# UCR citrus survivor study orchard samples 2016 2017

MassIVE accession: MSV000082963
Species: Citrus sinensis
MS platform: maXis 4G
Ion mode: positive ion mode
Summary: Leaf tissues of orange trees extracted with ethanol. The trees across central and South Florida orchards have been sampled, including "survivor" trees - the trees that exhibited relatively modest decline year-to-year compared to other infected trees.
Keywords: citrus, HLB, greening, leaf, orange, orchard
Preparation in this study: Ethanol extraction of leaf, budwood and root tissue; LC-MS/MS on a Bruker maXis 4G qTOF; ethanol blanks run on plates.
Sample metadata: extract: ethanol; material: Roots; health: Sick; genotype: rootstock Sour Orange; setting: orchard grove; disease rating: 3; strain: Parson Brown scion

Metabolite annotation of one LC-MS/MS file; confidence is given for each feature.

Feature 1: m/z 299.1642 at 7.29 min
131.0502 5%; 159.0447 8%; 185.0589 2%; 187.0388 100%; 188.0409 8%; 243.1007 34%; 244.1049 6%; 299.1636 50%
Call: Fragment formulas: 243.1007 C15H15O3+, 187.0388 C11H7O3+. The ion is C19H23O3+.

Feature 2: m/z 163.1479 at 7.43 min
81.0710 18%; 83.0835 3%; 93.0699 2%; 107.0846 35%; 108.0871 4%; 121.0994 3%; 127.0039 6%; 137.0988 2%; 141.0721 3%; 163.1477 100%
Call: The ion is C12H19+.

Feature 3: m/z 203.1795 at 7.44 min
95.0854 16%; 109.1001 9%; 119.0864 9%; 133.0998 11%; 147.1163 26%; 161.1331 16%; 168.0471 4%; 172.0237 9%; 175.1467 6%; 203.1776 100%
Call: The ion is C15H23+.

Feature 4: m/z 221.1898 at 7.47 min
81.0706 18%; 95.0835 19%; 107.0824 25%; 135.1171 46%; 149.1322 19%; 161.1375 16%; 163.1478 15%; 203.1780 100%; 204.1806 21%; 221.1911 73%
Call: Fragments: 203.1780 C15H23+, 149.1322 C11H17+, 135.1171 C10H15+. The ion is C15H25O+.

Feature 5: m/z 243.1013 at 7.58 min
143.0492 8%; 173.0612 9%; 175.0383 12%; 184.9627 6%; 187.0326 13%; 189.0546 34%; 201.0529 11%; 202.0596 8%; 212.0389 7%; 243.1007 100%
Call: Peaks explained: 201.0529 C12H9O3+, 189.0546 C11H9O3+, 175.0383 C10H7O3+, 143.0492 C10H7O+. The ion is C15H15O3+.
Candidates for C15H16O4 [M+H-H2O]+, with the chance of each: Auraptenol, C=C(C)C(O)Cc1c(OC)ccc2ccc(=O)oc12 13%; not listed 87%

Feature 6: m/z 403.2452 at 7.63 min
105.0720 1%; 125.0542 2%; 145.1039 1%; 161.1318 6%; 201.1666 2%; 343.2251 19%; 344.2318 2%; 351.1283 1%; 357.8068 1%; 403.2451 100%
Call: The ion is C22H36NaO5+.

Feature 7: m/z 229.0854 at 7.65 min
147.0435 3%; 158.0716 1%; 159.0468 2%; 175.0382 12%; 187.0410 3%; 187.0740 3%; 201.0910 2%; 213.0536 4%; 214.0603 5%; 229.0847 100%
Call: The ion is C14H13O3+.

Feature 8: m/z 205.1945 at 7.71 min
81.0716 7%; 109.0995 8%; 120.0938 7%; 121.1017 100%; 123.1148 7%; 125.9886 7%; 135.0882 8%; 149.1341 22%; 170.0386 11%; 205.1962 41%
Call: The ion is C15H25+.

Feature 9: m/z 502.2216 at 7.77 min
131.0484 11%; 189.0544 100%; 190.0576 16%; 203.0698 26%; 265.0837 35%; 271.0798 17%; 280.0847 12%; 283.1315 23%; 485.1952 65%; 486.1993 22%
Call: Peaks explained: 485.1952 C30H29O6+, 189.0544 C11H9O3+. Likely formula C30H28O6 ([M+NH4]+, ion C30H32NO6+).

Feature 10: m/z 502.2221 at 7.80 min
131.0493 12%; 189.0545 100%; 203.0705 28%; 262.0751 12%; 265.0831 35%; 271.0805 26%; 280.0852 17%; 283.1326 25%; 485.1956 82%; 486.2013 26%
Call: Likely formula C30H28O6 ([M+NH4]+, ion C30H32NO6+).

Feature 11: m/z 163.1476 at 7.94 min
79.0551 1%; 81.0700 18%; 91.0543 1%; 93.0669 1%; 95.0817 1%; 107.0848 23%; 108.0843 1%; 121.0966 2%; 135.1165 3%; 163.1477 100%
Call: Assigned ions: 135.1165 C10H15+, 107.0848 C8H11+, 81.0700 C6H9+, 79.0551 C6H7+. The ion is C12H19+.

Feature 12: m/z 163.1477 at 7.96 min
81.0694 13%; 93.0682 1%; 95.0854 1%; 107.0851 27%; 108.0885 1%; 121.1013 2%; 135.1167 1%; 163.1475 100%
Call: Assigned ions: 107.0851 C8H11+, 81.0694 C6H9+. The ion is C12H19+.

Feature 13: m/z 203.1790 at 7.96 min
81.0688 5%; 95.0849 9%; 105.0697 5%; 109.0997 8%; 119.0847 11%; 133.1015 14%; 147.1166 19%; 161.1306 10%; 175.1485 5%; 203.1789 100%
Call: Peaks explained: 147.1166 C11H15+, 133.1015 C10H13+, 119.0847 C9H11+. The ion is C15H23+.

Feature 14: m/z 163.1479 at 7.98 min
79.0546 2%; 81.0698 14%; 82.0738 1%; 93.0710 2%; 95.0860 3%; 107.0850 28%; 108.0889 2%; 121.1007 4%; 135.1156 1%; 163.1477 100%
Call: The ion is C12H19+.

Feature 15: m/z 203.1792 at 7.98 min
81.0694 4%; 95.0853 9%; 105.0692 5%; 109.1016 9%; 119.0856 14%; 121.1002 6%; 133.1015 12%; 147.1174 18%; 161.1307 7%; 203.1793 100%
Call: Fragment formulas: 147.1174 C11H15+, 133.1015 C10H13+, 119.0856 C9H11+, 109.1016 C8H13+. The ion is C15H23+.

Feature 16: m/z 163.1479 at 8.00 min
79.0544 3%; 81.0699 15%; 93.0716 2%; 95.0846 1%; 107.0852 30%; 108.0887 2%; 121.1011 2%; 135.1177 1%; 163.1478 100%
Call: The ion is C12H19+.

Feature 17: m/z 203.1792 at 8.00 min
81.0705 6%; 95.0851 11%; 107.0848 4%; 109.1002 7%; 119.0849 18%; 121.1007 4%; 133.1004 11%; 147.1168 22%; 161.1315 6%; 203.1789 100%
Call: The ion is C15H23+.

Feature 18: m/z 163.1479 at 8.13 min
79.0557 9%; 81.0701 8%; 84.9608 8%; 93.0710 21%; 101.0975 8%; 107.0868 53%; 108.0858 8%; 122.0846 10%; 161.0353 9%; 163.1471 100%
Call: The ion is C12H19+.

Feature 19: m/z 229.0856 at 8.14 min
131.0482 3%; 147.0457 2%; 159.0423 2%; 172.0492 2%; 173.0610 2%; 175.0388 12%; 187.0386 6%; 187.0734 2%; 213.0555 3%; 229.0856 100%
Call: Fragments: 187.0386 C11H7O3+, 175.0388 C10H7O3+. The ion is C14H13O3+.

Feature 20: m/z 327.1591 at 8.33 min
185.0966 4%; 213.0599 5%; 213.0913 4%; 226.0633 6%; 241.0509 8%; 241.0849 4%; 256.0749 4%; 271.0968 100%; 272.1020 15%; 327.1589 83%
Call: The ion is C20H23O4+.
